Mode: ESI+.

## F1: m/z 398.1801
strong (>30%): 289.1432 [C17H21O4+] 317.1386 [C18H21O5+ loss of CH7NO3] 317.1750 335.1486 [C18H23O6+ loss of CH5NO2] 345.1328 [C19H21O6+ loss of 2 H2O + NH3] 345.1706 363.1435 [C19H23O7+ loss of H2O + NH3] 363.1814 381.1521
medium (5-30%): 173.0965 [C12H13O+] 229.1224 [C15H17O2+] 271.1329 [C17H19O3+] 275.1284 [C16H19O4+] 299.1277 [C18H19O4+ loss of CH9NO4] 299.1640 303.1275 303.1537 307.1522 321.1338 [C17H21O6+ loss of C2H7NO2] 349.1282 [C18H21O7+ loss of CH7NO] 357.1314 381.1909
Likely formula C19H24O8 ([M+NH4]+, ion C19H28NO8+). Confidence 0.97. tR 5.7 min.

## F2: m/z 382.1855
strong (>30%): 301.1436 [C18H21O4+ loss of CH7NO3] 319.1543 [C18H23O5+ loss of CH5NO2] 329.1382 [C19H21O5+ loss of 2 H2O + NH3] 347.1492 [C19H23O6+ loss of H2O + NH3] 347.1863 365.1596 [C19H25O7+ loss of NH3]
medium (5-30%): 185.1328 [C14H17+] 213.1274 [C15H17O+] 241.1227 [C16H17O2+] 245.1174 [C15H17O3+] 255.1385 [C17H19O2+] 259.1329 [C16H19O3+] 269.1178 [C17H17O3+] 273.1489 [C17H21O3+] 283.1333 [C18H19O3+ loss of CH9NO4] 283.1698 287.1285 [C17H19O4+ loss of C2H9NO3] 301.1802 305.1385 [C17H21O5+ loss of C2H7NO2] 315.1223 [C18H19O5+ loss of CH9NO2] 329.1746 365.2031
Likely formula C19H24O7 ([M+NH4]+, ion C19H28NO7+). Confidence 0.96. tR 5.8 min.

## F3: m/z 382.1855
strong (>30%): 157.1012 [C12H13+] 169.1008 [C13H13+] 301.1435 [C18H21O4+ loss of CH7NO3] 319.1543 [C18H23O5+ loss of CH5NO2] 329.1382 [C19H21O5+ loss of 2 H2O + NH3] 347.1492 [C19H23O6+ loss of H2O + NH3] 347.1861 365.1598 [C19H25O7+ loss of NH3]
medium (5-30%): 187.1120 [C13H15O+] 213.1275 [C15H17O+] 227.1435 [C16H19O+] 231.1383 [C15H19O2+] 255.1383 [C17H19O2+] 259.1335 [C16H19O3+] 273.1489 [C17H21O3+] 283.1334 [C18H19O3+ loss of CH9NO4] 283.1694 301.1798 305.1373 319.1904 329.1755 365.1210
Likely formula C19H24O7 ([M+NH4]+, ion C19H28NO7+). Confidence 0.94. tR 5.6 min.

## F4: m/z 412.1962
strong (>30%): 331.1538 [C19H23O5+ loss of CH7NO3] 349.1647 [C19H25O6+ loss of CH5NO2] 359.1480 377.1593 [C20H25O7+ loss of H2O + NH3] 395.1720 [C20H27O8+ loss of NH3]
medium (5-30%): 229.1218 [C15H17O2+] 257.1177 271.1330 [C17H19O3+] 285.1488 [C18H21O3+] 289.1435 [C17H21O4+] 299.1284 [C18H19O4+] 303.1590 [C18H23O4+] 313.1436 [C19H21O4+ loss of CH9NO4] 317.1388 [C18H21O5+ loss of C2H9NO3] 335.1493 [C18H23O6+ loss of C2H7NO2] 345.1336 [C19H21O6+ loss of CH9NO2] 349.1272 359.1859 371.1469 377.1219 377.1969 412.2023
Likely formula C20H26O8 ([M+NH4]+, ion C20H30NO8+). Confidence 0.96. tR 5.8 min.

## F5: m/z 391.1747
strong (>30%): 149.0233 [C8H5O3+] 391.1737 [C21H27O7+ precursor]
medium (5-30%): 95.0496 [C6H7O+] 109.0650 [C7H9O+] 109.1015 [C8H13+] 119.0858 [C9H11+] 135.0805 145.1013 167.0339 [C8H7O4+] 173.0965 [C12H13O+] 189.0909 [C12H13O2+] 225.1275 [C16H17O+] 253.1230 [C17H17O2+] 271.1331 [C17H19O3+] 313.1421 327.1601 [C20H23O4+ loss of CH2O2 + H2O] 345.1311 345.1708 [C20H25O5+ loss of CH2O2] 355.1543 [C21H23O5+ loss of 2 H2O] 359.1520 373.1263 373.1655 [C21H25O6+ loss of H2O]
Composition C21H27O7+; not identified further. Confidence 1.00. tR 5.6 min.

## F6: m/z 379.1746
strong (>30%): 361.1654 [C20H25O6+ loss of H2O] 379.1739 [C20H27O7+ precursor]
medium (5-30%): 95.0860 [C7H11+] 109.0651 [C7H9O+] 161.0964 [C11H13O+] 173.0964 [C12H13O+] 175.0757 [C11H11O2+] 187.1117 [C13H15O+] 195.0656 [C10H11O4+] 227.1068 [C15H15O2+] 227.1435 [C16H19O+] 245.1176 [C15H17O3+] 255.1376 [C17H19O2+] 269.1181 [C17H17O3+] 273.1489 [C17H21O3+] 283.1334 [C18H19O3+ loss of C2H8O4] 297.1486 [C19H21O3+ loss of CH6O4] 301.1438 [C18H21O4+ loss of C2H6O3] 315.1591 [C19H23O4+ loss of CH2O2 + H2O] 333.1689 [C19H25O5+ loss of CH2O2] 343.1540 [C20H23O5+ loss of 2 H2O] 361.1271
Composition C20H27O7+; not identified further. Confidence 1.00. tR 5.8 min.

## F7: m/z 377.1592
strong (>30%): 377.1589 [C20H25O7+ precursor]
medium (5-30%): 95.0495 [C6H7O+] 107.0857 [C8H11+] 135.0808 147.0806 [C10H11O+] 149.0963 [C10H13O+] 215.1065 [C14H15O2+] 225.1273 [C16H17O+] 229.1225 [C15H17O2+] 267.1384 [C18H19O2+] 271.1331 [C17H19O3+] 285.1488 [C18H21O3+ loss of C2H4O4] 295.1327 [C19H19O3+ loss of CH6O4] 299.1290 [C18H19O4+ loss of C2H6O3] 313.1433 [C19H21O4+ loss of CH2O2 + H2O] 313.1794 317.1396 [C18H21O5+ loss of C2H4O2] 331.1517 341.1364 345.1373 359.1486 [C20H23O6+ loss of H2O] 359.1871
Composition C20H25O7+; not identified further. Confidence 1.00. tR 5.7 min.

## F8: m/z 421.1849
strong (>30%): 421.1874 [C22H29O8+ precursor]
medium (5-30%): 83.0498 [C5H7O+] 107.0860 [C8H11+] 109.0652 [C7H9O+] 121.0653 [C8H9O+] 123.0806 [C8H11O+] 135.0809 145.1015 147.0806 [C10H11O+] 149.0599 [C9H9O2+] 151.0757 [C9H11O2+] 159.1170 175.1120 [C12H15O+] 199.1117 [C14H15O+] 311.1647 [C20H23O3+] 343.1536 [C20H23O5+ loss of C2H6O3] 357.1689 [C21H25O5+ loss of CH2O2 + H2O] 375.1807 [C21H27O6+ loss of CH2O2] 385.1648 [C22H25O6+ loss of 2 H2O] 389.1604 [C21H25O7+ loss of CH4O] 403.1768 [C22H27O7+ loss of H2O] 404.1738
Likely formula C22H28O8 ([M+H]+, ion C22H29O8+). Confidence 0.92. tR 6.0 min.
Structure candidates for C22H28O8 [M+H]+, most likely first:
  COC1=C(OC)C(=O)C2(C)C(C1)CC1OC(=O)CC3C(CO)=C(OC)C(=O)C2C13C, p=0.40
  not listed, p=0.60

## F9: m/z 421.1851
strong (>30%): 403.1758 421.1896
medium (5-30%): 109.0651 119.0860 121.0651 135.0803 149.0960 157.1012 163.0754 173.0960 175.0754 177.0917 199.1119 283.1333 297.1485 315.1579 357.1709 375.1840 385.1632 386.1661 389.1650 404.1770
Unassigned. tR 5.7 min.

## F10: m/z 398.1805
strong (>30%): 317.1381 [C18H21O5+ loss of CH7NO3] 335.1489 [C18H23O6+ loss of CH5NO2] 345.1327 [C19H21O6+ loss of 2 H2O + NH3] 345.1700 363.1434 [C19H23O7+ loss of H2O + NH3] 363.1812 381.1517
medium (5-30%): 229.1227 [C15H17O2+] 243.1372 257.1171 [C16H17O3+] 275.1281 [C16H19O4+] 285.1486 [C18H21O3+] 289.1434 [C17H21O4+] 299.1283 [C18H19O4+ loss of CH9NO4] 299.1650 303.1230 [C17H19O5+ loss of C2H9NO3] 303.1593 [C18H23O4+ loss of CH5NO4] 317.1755 321.1333 [C17H21O6+ loss of C2H7NO2] 349.1279 [C18H21O7+ loss of CH7NO] 381.1928 398.1815 [C19H28NO8+ precursor]
Likely formula C19H24O8 ([M+NH4]+, ion C19H28NO8+). Confidence 0.95. tR 5.9 min.

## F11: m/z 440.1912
strong (>30%): 359.1469 359.1872 377.1584 387.1362 387.1877 405.1538 [C21H25O8+ loss of H2O + NH3] 405.1929 423.1617
medium (5-30%): 161.0963 [C11H13O+] 257.1174 [C16H17O3+] 299.1285 [C18H19O4+] 299.1641 [C19H23O3+] 313.1432 [C19H21O4+] 317.1382 [C18H21O5+] 327.1589 [C20H23O4+] 331.1537 [C19H23O5+] 341.1747 345.1335 [C19H21O6+ loss of C2H9NO3] 345.1707 [C20H25O5+ loss of CH5NO4] 363.1421 369.1679 440.1862
Likely formula C21H26O9 ([M+NH4]+, ion C21H30NO9+). Confidence 0.94. tR 5.9 min.

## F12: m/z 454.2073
strong (>30%): 373.1648 [C21H25O6+ loss of CH7NO3] 391.1771 [C21H27O7+ loss of CH5NO2] 401.1567 419.1695 [C22H27O8+ loss of H2O + NH3] 437.1845
medium (5-30%): 107.0862 [C8H11+] 109.0653 [C7H9O+] 175.1123 [C12H15O+] 177.0912 [C11H13O2+] 265.1187 313.1436 [C19H21O4+] 327.1591 [C20H23O4+] 331.1546 [C19H23O5+] 345.1699 [C20H25O5+] 355.1539 [C21H23O5+ loss of CH9NO4] 359.1493 [C20H23O6+ loss of C2H9NO3] 377.1597 [C20H25O7+ loss of C2H7NO2] 391.1361 401.2081 405.1535 [C21H25O8+ loss of CH7NO] 413.1565 454.2063 [C22H32NO9+ precursor]
Likely formula C22H28O9 ([M+NH4]+, ion C22H32NO9+). Confidence 0.94. tR 5.9 min.

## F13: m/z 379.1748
strong (>30%): 379.1737 [C20H27O7+ precursor]
medium (5-30%): 145.1012 159.1173 163.0756 [C10H11O2+] 177.0914 [C11H13O2+] 187.1119 [C13H15O+] 189.0913 [C12H13O2+] 203.1071 [C13H15O2+] 215.1069 [C14H15O2+] 255.1378 [C17H19O2+] 269.1543 [C18H21O2+] 273.1482 [C17H21O3+] 283.1321 287.1643 [C18H23O3+ loss of C2H4O4] 297.1472 301.1439 [C18H21O4+ loss of C2H6O3] 315.1595 [C19H23O4+ loss of CH2O2 + H2O] 319.1555 [C18H23O5+ loss of C2H4O2] 333.1710 [C19H25O5+ loss of CH2O2] 343.1537 [C20H23O5+ loss of 2 H2O] 361.1268 361.1653 [C20H25O6+ loss of H2O]
Composition C20H27O7+; not identified further. Confidence 1.00. tR 5.9 min.

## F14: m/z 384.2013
strong (>30%): 303.1594 [C18H23O4+ loss of CH7NO3] 321.1701 [C18H25O5+ loss of CH5NO2] 331.1543 [C19H23O5+ loss of 2 H2O + NH3] 349.1273 349.1650 [C19H25O6+ loss of H2O + NH3] 367.1342 367.1794
medium (5-30%): 101.0602 [C5H9O2+] 119.0859 [C9H11+] 173.0965 [C12H13O+] 217.1231 [C14H17O2+] 229.1218 243.1382 [C16H19O2+] 261.1495 [C16H21O3+] 271.1328 [C17H19O3+] 275.1279 [C16H19O4+] 285.1487 [C18H21O3+ loss of CH9NO4] 289.1430 [C17H21O4+ loss of C2H9NO3] 307.1544 [C17H23O5+ loss of C2H7NO2] 321.1333 [C17H21O6+ loss of C2H9NO] 331.1913 335.1496 [C18H23O6+ loss of CH7NO]
Likely formula C19H26O7 ([M+NH4]+, ion C19H30NO7+). Confidence 0.94. tR 5.9 min.

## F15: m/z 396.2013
strong (>30%): 301.1435 [C18H21O4+ loss of C2H9NO3] 315.1592 [C19H23O4+ loss of CH7NO3] 333.1328 [C18H21O6+ loss of C2H9NO] 333.1699 [C19H25O5+ loss of CH5NO2] 343.1541 [C20H23O5+ loss of 2 H2O + NH3] 361.1269 361.1648 [C20H25O6+ loss of H2O + NH3] 379.1372 379.1760 [C20H27O7+ loss of NH3]
medium (5-30%): 229.1225 [C15H17O2+] 255.1380 [C17H19O2+] 259.1331 [C16H19O3+] 269.1528 271.1332 [C17H19O3+] 273.1489 [C17H21O3+] 283.1327 [C18H19O3+] 287.1299 287.1644 [C18H23O3+] 297.1489 [C19H21O3+ loss of CH9NO4] 315.1227 [C18H19O5+ loss of C2H11NO2] 319.1541 [C18H23O5+ loss of C2H7NO2] 325.1439 [C20H21O4+ loss of H9NO3]
Likely formula C20H26O7 ([M+NH4]+, ion C20H30NO7+). Confidence 0.97. tR 5.8 min.

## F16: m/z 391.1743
strong (>30%): 149.0234 [C8H5O3+] 391.1738 [C21H27O7+ precursor]
medium (5-30%): 105.0704 [C8H9+] 107.0860 [C8H11+] 119.0859 [C9H11+] 121.1013 149.0965 [C10H13O+] 157.1012 [C12H13+] 211.1120 [C15H15O+] 225.1275 [C16H17O+] 267.1380 [C18H19O2+] 271.1344 285.1490 [C18H21O3+] 309.1494 [C20H21O3+ loss of CH6O4] 313.1438 [C19H21O4+ loss of C2H6O3] 327.1591 [C20H23O4+ loss of CH2O2 + H2O] 331.1551 [C19H23O5+ loss of C2H4O2] 345.1714 [C20H25O5+ loss of CH2O2] 355.1550 [C21H23O5+ loss of 2 H2O] 373.1639 [C21H25O6+ loss of H2O] 373.2034 374.1624
Composition C21H27O7+; not identified further. Confidence 0.99. tR 6.0 min.

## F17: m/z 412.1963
strong (>30%): 331.1540 [C19H23O5+ loss of CH7NO3] 349.1647 [C19H25O6+ loss of CH5NO2] 359.1485 [C20H23O6+ loss of 2 H2O + NH3] 377.1594 [C20H25O7+ loss of H2O + NH3] 395.1736
medium (5-30%): 229.1218 [C15H17O2+] 243.1383 [C16H19O2+] 271.1331 [C17H19O3+] 285.1485 [C18H21O3+] 289.1429 [C17H21O4+] 299.1280 [C18H19O4+] 303.1589 [C18H23O4+] 313.1434 [C19H21O4+ loss of CH9NO4] 317.1383 [C18H21O5+ loss of C2H9NO3] 335.1495 [C18H23O6+ loss of C2H7NO2] 349.1271 359.1860 363.1423 377.1212 377.1966 395.1308 412.2012 [C20H30NO8+ precursor]
Likely formula C20H26O8 ([M+NH4]+, ion C20H30NO8+). Confidence 0.96. tR 5.7 min.

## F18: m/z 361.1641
strong (>30%): 361.1635 [C20H25O6+ precursor]
medium (5-30%): 137.0597 [C8H9O2+] 149.0964 [C10H13O+] 151.0752 [C9H11O2+] 161.0597 [C10H9O2+] 163.0757 [C10H11O2+] 189.0908 [C12H13O2+] 209.1332 [C16H17+] 227.1067 [C15H15O2+] 227.1430 [C16H19O+] 237.1272 [C17H17O+] 241.1230 [C16H17O2+] 255.1379 [C17H19O2+] 269.1534 [C18H21O2+ loss of C2H4O4] 283.1334 [C18H19O3+ loss of C2H6O3] 283.1689 [C19H23O2+ loss of CH2O4] 297.1490 [C19H21O3+ loss of CH2O2 + H2O] 301.1439 [C18H21O4+ loss of C2H4O2] 315.1587 [C19H23O4+ loss of CH2O2] 325.1433 [C20H21O4+ loss of 2 H2O] 329.1418 343.1544 [C20H23O5+ loss of H2O]
Composition C20H25O6+; not identified further. Confidence 1.00. tR 6.0 min.

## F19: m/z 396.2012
strong (>30%): 301.1436 [C18H21O4+ loss of C2H9NO3] 315.1591 [C19H23O4+ loss of CH7NO3] 333.1332 [C18H21O6+ loss of C2H9NO] 333.1699 [C19H25O5+ loss of CH5NO2] 343.1542 [C20H23O5+ loss of 2 H2O + NH3] 361.1271 361.1647 [C20H25O6+ loss of H2O + NH3] 379.1375 379.1759 [C20H27O7+ loss of NH3]
medium (5-30%): 159.1171 173.0962 [C12H13O+] 189.1270 [C13H17O+] 215.1072 [C14H15O2+] 255.1374 [C17H19O2+] 269.1533 [C18H21O2+] 273.1487 [C17H21O3+] 283.1315 287.1278 [C17H19O4+] 287.1599 297.1479 [C19H21O3+ loss of CH9NO4] 315.1234 [C18H19O5+ loss of C2H11NO2] 319.1523
Likely formula C20H26O7 ([M+NH4]+, ion C20H30NO7+). Confidence 0.96. tR 5.9 min.

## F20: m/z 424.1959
strong (>30%): 343.1541 [C20H23O5+ loss of CH7NO3] 361.1651 [C20H25O6+ loss of CH5NO2] 371.1465 389.1587 [C21H25O7+ loss of H2O + NH3] 407.1721 [C21H27O8+ loss of NH3]
medium (5-30%): 215.1066 [C14H15O2+] 255.1380 [C17H19O2+] 283.1325 [C18H19O3+] 297.1485 [C19H21O3+] 299.1643 [C19H23O3+] 301.1446 [C18H21O4+] 315.1220 [C18H19O5+] 315.1590 [C19H23O4+] 325.1433 [C20H21O4+ loss of CH9NO4] 329.1383 [C19H21O5+ loss of C2H9NO3] 347.1493 [C19H23O6+ loss of C2H7NO2] 361.1269 371.1925 375.1456 [C20H23O7+ loss of CH7NO] 389.1199 389.1973 407.1299
Likely formula C21H26O8 ([M+NH4]+, ion C21H30NO8+). Confidence 0.94. tR 5.7 min.

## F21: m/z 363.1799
strong (>30%): 345.1703 [C20H25O5+ loss of H2O] 363.1801 [C20H27O6+ precursor]
medium (5-30%): 119.0857 [C9H11+] 123.0807 [C8H11O+] 135.0806 187.1122 [C13H15O+] 188.9873 199.1125 [C14H15O+] 211.1122 [C15H15O+] 213.1275 [C15H17O+] 229.1232 [C15H17O2+] 241.1231 [C16H17O2+] 243.1386 [C16H19O2+] 257.1542 [C17H21O2+] 271.1336 [C17H19O3+ loss of C3H8O3] 285.1489 [C18H21O3+ loss of C2H6O3] 299.1645 [C19H23O3+ loss of CH2O2 + H2O] 303.1602 [C18H23O4+ loss of C2H4O2] 317.1390 [C18H21O5+ loss of C2H6O] 317.1752 [C19H25O4+ loss of CH2O2] 327.1594 [C20H23O4+ loss of 2 H2O] 345.1322
Likely formula C20H26O6 ([M+H]+, ion C20H27O6+). Confidence 0.94. tR 6.0 min.

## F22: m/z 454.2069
strong (>30%): 373.1648 [C21H25O6+ loss of CH7NO3] 391.1784 401.1573 419.1712 [C22H27O8+ loss of H2O + NH3] 437.1854 454.2125 [C22H32NO9+ precursor]
medium (5-30%): 119.0855 [C9H11+] 133.1014 149.0963 [C10H13O+] 163.0757 [C10H11O2+] 173.0965 [C12H13O+] 177.0913 [C11H13O2+] 313.1441 [C19H21O4+] 327.1591 [C20H23O4+] 331.1542 [C19H23O5+] 345.1703 [C20H25O5+] 355.1541 [C21H23O5+ loss of CH9NO4] 359.1487 [C20H23O6+ loss of C2H9NO3] 383.1476 391.1366 405.1533 419.1296
Likely formula C22H28O9 ([M+NH4]+, ion C22H32NO9+). Likely class: Prenol lipids. Confidence 0.96. tR 5.7 min.

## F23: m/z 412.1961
strong (>30%): 317.1384 [C18H21O5+ loss of C2H9NO3] 331.1538 [C19H23O5+ loss of CH7NO3] 349.1645 [C19H25O6+ loss of CH5NO2] 359.1482 [C20H23O6+ loss of 2 H2O + NH3] 377.1591 [C20H25O7+ loss of H2O + NH3] 395.1719 [C20H27O8+ loss of NH3]
medium (5-30%): 229.1221 [C15H17O2+] 243.1374 [C16H19O2+] 271.1330 [C17H19O3+] 285.1483 [C18H21O3+] 289.1436 [C17H21O4+] 299.1278 [C18H19O4+] 303.1593 [C18H23O4+] 313.1433 [C19H21O4+ loss of CH9NO4] 331.1904 335.1487 [C18H23O6+ loss of C2H7NO2] 349.1268 359.1858 363.1440 [C19H23O7+ loss of CH7NO] 377.1209 377.1976 412.1995 [C20H30NO8+ precursor]
Likely formula C20H26O8 ([M+NH4]+, ion C20H30NO8+). Confidence 0.96. tR 5.9 min.

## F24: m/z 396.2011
strong (>30%): 315.1593 [C19H23O4+ loss of CH7NO3] 333.1329 [C18H21O6+ loss of C2H9NO] 333.1702 [C19H25O5+ loss of CH5NO2] 343.1544 [C20H23O5+ loss of 2 H2O + NH3] 361.1270 361.1645 [C20H25O6+ loss of H2O + NH3] 379.1378 379.1760 [C20H27O7+ loss of NH3]
medium (5-30%): 171.1169 [C13H15+] 201.1277 [C14H17O+] 241.1224 245.1178 [C15H17O3+] 255.1383 [C17H19O2+] 269.1540 [C18H21O2+] 273.1126 273.1487 [C17H21O3+] 287.1282 [C17H19O4+] 287.1641 [C18H23O3+] 297.1481 [C19H21O3+ loss of CH9NO4] 301.1435 [C18H21O4+ loss of C2H9NO3] 315.1223 [C18H19O5+ loss of C2H11NO2] 319.1548 [C18H23O5+ loss of C2H7NO2]
Likely formula C20H26O7 ([M+NH4]+, ion C20H30NO7+). Confidence 0.96. tR 5.7 min.

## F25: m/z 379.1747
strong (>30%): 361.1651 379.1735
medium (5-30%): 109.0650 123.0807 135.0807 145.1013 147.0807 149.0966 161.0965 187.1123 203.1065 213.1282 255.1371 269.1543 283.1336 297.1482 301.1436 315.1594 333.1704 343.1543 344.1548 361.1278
Unknown. tR 6.1 min.

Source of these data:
Source given for the study: environmental samples
Instrument: Q Exactive
Preparation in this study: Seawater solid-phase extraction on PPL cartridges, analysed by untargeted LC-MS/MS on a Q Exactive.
Material: coastal sea water DOM
Extract: PPL solid-phase extraction
Project: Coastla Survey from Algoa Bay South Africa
